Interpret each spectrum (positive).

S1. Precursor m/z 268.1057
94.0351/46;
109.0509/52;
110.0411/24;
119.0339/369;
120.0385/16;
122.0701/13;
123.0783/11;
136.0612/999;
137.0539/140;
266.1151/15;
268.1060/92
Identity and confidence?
Likely formula C10H13N5O4 ([M+H]+, ion C10H14N5O4+). Confidence 1.00. tR 2.1 min.
Structure candidates for C10H13N5O4 [M+H]+, most likely first: Adenosine, Nc1ncnc2c1ncn2C1OC(CO)C(O)C1O 30% | Nc1ncnc2c1ncn2C(CO)OC(C=O)CO 5% | 4-(6-aminopurin-9-yl)-2-(hydroxymethyl)oxolane-3,4-diol, Nc1ncnc2c1ncn2C1(O)COC(CO)C1O 5% | 2-(hydroxymethyl)-5-(2-imino-1H-purin-9-yl)oxolane-3,4-diol, N=c1nc2c(c[nH]1)ncn2C1OC(CO)C(O)C1O 3% | none of these 57%

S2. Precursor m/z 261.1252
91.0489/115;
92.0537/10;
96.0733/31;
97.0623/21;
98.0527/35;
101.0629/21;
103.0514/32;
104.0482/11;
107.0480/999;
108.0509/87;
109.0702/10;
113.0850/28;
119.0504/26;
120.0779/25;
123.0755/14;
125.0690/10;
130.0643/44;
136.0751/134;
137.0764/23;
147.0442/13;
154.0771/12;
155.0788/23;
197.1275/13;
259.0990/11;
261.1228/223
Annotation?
cyclo(tyrosyl-prolyl), O=C1NC(Cc2ccc(O)cc2)C(=O)N2CCCC12 or a close isomer (C14H16N2O3, [M+H]+). Confidence 0.98. tR 5.4 min.
Structure candidates for C14H16N2O3 [M+H]+, most likely first: cyclo(tyrosyl-prolyl), O=C1NC(Cc2ccc(O)cc2)C(=O)N2CCCC12 98% | none of these 2%

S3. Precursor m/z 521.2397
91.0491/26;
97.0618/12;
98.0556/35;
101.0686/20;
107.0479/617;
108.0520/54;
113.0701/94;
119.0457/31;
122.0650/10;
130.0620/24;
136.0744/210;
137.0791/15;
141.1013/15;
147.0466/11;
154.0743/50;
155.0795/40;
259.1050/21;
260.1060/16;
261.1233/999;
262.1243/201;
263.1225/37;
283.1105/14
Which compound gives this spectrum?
Ion formula C28H33N4O6+; adduct and structure open. Confidence 1.00. tR 5.4 min.

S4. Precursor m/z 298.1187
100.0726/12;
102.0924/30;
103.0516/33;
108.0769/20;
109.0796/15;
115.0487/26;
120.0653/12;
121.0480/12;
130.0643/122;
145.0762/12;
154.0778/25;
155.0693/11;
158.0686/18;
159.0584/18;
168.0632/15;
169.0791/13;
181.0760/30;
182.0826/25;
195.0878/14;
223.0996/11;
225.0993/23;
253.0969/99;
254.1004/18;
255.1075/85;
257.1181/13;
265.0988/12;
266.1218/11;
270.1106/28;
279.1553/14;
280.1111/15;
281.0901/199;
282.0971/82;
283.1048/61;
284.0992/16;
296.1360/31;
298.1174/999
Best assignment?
Ion formula C16H16N3O3+; adduct and structure open. Confidence 1.00. tR 6.1 min.
Structure candidates, most likely first: Anthramycin, Cc1ccc2c(c1O)NC(O)C1CC(C=CC(N)=O)=CN1C2=O as [M+H-H2O]+ 30% | Cc1ccc2c(c1O)N=CC1CC(C=CC(N)=O)=CN1C2=O as [M+H]+ 3% | none of these 67%

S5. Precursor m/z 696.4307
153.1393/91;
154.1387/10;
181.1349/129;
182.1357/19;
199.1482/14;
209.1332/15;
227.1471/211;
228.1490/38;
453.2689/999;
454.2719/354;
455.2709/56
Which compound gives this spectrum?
Unknown. tR 6.4 min.

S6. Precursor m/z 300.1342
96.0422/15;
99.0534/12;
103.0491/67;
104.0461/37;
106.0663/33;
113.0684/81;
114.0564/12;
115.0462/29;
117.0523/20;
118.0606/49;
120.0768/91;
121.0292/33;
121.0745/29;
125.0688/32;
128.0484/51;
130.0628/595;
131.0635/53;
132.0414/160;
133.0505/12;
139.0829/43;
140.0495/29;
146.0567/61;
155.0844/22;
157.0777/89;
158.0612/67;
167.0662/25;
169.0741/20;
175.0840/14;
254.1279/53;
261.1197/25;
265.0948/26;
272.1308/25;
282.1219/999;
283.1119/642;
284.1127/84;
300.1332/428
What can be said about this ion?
Likely formula C16H17N3O3 ([M+H]+, ion C16H18N3O3+). Confidence 0.97. tR 7.4 min.
Structure candidates for C16H17N3O3 [M+H]+, most likely first: O=C1C2CC3(O)c4ccccc4NC3N2C(=O)C2CCCN12 48% | none of these 52%

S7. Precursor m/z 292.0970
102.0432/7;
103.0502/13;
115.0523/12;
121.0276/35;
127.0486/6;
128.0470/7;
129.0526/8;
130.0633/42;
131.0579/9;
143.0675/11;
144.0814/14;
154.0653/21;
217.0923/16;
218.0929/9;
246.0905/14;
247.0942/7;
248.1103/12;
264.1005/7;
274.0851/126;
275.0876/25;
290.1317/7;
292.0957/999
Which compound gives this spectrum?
Likely formula C18H13NO3 ([M+H]+, ion C18H14NO3+). Confidence 0.93. tR 7.8 min.

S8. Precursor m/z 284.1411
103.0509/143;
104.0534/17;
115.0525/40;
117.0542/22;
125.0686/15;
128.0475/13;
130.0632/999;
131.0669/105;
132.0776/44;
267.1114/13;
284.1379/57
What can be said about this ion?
[M+H]+ of cyclo(L-Trp-L-Pro) (C16H17N3O2); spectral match. O=C1NC(Cc2c[nH]c3ccccc23)C(=O)N2CCCC12. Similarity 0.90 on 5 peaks. tR 9.3 min.

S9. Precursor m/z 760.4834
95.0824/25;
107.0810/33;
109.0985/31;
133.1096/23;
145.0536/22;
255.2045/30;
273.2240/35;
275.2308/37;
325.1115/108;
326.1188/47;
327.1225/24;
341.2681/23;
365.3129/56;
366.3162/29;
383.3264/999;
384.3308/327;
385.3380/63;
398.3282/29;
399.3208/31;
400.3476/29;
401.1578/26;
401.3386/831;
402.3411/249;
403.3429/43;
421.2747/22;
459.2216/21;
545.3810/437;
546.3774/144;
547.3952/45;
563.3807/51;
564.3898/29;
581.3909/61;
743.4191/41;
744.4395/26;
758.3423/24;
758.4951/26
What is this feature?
Likely formula C39H66O13 ([M+NH4]+, ion C39H70NO13+). Confidence 0.94. tR 13.5 min.

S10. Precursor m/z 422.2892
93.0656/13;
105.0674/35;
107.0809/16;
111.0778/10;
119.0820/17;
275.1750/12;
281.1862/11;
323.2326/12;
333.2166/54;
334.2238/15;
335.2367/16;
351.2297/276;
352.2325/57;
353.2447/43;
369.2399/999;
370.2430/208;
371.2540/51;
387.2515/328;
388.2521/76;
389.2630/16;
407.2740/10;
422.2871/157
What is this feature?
Likely formula C24H36O5 ([M+NH4]+, ion C24H40NO5+). Confidence 0.98. tR 15.2 min.
Structure candidates for C24H36O5 [M+NH4]+, most likely first: 3a-7,12-diketo-cholanic-acid, CC(CCC(=O)O)C1CCC2C3C(=O)CC4CC(O)CCC4(C)C3CC(=O)C12C 15% | 3alpha,12alpha-Dihydroxy-6-oxo-5beta-chol-7-en-24-oic Acid, CC(CCC(=O)O)C1CCC2C3=CC(=O)C4CC(O)CCC4(C)C3CC(O)C21C 6% | 6,7-diketolithocholic acid, CC(CCC(=O)O)C1CCC2C3C(=O)C(=O)C4CC(O)CCC4(C)C3CCC12C 5% | none of these 74%

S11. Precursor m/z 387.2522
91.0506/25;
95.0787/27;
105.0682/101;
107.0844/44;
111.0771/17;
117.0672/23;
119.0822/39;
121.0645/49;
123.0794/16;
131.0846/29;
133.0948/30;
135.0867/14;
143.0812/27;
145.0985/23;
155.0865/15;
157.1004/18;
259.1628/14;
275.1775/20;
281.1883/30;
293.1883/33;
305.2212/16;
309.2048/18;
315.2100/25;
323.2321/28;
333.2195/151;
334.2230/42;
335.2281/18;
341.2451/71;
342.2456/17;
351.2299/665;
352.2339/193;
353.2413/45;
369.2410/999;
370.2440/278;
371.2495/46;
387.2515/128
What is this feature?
Ion formula C24H35O4+; adduct and structure open. Possibly formed in the source. Confidence 0.99. tR 15.2 min.

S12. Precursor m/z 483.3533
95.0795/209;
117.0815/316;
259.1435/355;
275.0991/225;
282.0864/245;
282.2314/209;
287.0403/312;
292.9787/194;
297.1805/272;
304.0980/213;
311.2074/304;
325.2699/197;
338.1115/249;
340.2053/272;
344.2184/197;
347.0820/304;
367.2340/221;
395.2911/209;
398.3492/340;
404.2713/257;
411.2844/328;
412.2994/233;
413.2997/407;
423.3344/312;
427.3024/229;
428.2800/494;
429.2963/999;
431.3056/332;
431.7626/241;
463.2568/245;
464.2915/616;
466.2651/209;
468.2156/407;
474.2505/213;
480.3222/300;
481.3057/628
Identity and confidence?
No annotation. tR 15.9 min.

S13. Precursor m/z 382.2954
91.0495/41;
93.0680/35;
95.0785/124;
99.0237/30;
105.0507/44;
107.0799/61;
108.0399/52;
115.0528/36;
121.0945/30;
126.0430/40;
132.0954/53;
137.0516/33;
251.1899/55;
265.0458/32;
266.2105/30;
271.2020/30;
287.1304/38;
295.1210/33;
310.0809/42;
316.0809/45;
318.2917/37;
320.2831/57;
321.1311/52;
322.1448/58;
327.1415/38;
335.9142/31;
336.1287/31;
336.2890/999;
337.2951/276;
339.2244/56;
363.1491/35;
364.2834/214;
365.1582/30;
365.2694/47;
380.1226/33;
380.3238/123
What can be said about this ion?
Ion formula C22H40NO4+; adduct and structure open. Confidence 0.99. tR 17.1 min.

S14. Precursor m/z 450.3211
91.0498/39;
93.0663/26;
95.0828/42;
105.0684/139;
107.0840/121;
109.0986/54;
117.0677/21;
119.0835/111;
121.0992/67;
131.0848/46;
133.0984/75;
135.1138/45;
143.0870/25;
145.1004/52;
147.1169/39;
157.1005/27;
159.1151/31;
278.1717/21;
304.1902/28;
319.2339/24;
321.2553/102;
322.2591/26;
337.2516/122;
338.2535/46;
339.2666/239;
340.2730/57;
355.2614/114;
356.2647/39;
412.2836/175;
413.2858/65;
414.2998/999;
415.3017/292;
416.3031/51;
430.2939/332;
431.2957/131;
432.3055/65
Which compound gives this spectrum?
Ion formula C26H44NO5+; adduct and structure open. Possibly formed in the source. Confidence 1.00. tR 17.3 min.

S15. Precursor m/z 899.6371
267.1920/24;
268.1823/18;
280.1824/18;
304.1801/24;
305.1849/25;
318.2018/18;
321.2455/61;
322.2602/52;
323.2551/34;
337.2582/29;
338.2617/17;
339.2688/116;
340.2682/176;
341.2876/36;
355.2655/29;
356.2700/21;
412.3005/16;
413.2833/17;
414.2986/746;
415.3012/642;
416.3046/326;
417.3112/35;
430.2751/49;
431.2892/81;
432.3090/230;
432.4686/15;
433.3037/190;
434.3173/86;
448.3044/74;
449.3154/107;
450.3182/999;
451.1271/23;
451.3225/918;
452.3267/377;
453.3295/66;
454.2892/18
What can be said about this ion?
Ion formula C52H87N2O10+; adduct and structure open. Confidence 1.00. tR 17.3 min.
Structure candidates for C26H43NO5 [2M+H]+, most likely first: glycodeoxycholic acid, CC(CCC(=O)NCC(=O)O)C1CCC2C3CCC4CC(O)CCC4(C)C3CC(O)C12C 30% | Glycoursodeoxycholic acid, CC(CCC(=O)NCC(=O)O)C1CCC2C3C(O)CC4CC(O)CCC4(C)C3CCC12C 9% | Glycohyodeoxycholic acid, CC(CCC(=O)NCC(=O)O)C1CCC2C3CC(O)C4CC(O)CCC4(C)C3CCC12C 3% | none of these 58%

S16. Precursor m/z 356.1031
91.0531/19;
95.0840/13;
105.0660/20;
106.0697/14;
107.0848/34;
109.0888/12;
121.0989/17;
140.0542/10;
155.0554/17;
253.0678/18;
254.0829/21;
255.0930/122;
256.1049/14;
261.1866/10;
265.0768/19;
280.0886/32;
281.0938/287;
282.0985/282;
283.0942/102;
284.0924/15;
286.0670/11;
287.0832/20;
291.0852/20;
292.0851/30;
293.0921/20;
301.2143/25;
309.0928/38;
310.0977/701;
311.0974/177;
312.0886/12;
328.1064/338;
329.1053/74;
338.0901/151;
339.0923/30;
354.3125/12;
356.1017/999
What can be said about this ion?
Likely formula C21H13N3O3 ([M+H]+, ion C21H14N3O3+). Confidence 0.96. tR 19.0 min.
Structure candidates for C21H13N3O3 [M+H]+, most likely first: O=C(O)c1cc2c([nH]c3ccccc32)c(=O)c(-c2c[nH]c3ccccc23)n1 33% | Pityriacitrin B, O=C(O)c1cc2c([nH]c3ccccc32)c(C(=O)c2c[nH]c3ccccc23)n1 4% | none of these 63%

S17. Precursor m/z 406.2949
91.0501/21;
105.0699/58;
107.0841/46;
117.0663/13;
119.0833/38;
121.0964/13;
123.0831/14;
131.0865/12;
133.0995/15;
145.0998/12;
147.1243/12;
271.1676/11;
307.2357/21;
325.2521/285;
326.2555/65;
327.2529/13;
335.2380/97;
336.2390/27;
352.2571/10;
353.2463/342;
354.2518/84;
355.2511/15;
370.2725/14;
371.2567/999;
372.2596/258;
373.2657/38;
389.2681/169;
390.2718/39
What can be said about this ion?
Likely formula C24H36O4 ([M+NH4]+, ion C24H40NO4+). Likely class: Steroids and steroid derivatives. Confidence 0.95. tR 19.1 min.
Structure candidates for C24H36O4 [M+NH4]+, most likely first: 3,12-Diketocholanic acid, CC(CCC(=O)O)C1CCC2C3CCC4CC(=O)CCC4(C)C3CC(=O)C12C 45% | 3,7-Diketocholanic acid, CC(CCC(=O)O)C1CCC2C3C(=O)CC4CC(=O)CCC4(C)C3CCC12C 7% | none of these 48%

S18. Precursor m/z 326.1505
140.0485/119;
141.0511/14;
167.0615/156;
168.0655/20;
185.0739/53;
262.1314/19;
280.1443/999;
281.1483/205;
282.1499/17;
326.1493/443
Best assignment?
Likely formula C18H19N3O3 ([M+H]+, ion C18H20N3O3+). Confidence 1.00. tR 20.0 min.
Structure candidates for C18H19N3O3 [M+H]+, most likely first: CC(C)CC(NC(=O)c1cc2c(cn1)[nH]c1ccccc12)C(=O)O 9% | CCC(C)C(NC(=O)c1cc2c(cn1)[nH]c1ccccc12)C(=O)O 5% | none of these 86%

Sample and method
Source: Bacteria (unidentified marine isolate)
Acquired on: micrOTOF-Q II
Method: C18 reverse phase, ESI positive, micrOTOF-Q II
Material: bacterial culture extract
Extract: ethyl acetate
Medium: A1 liquid medium
Insecticidal activity class: C
Title: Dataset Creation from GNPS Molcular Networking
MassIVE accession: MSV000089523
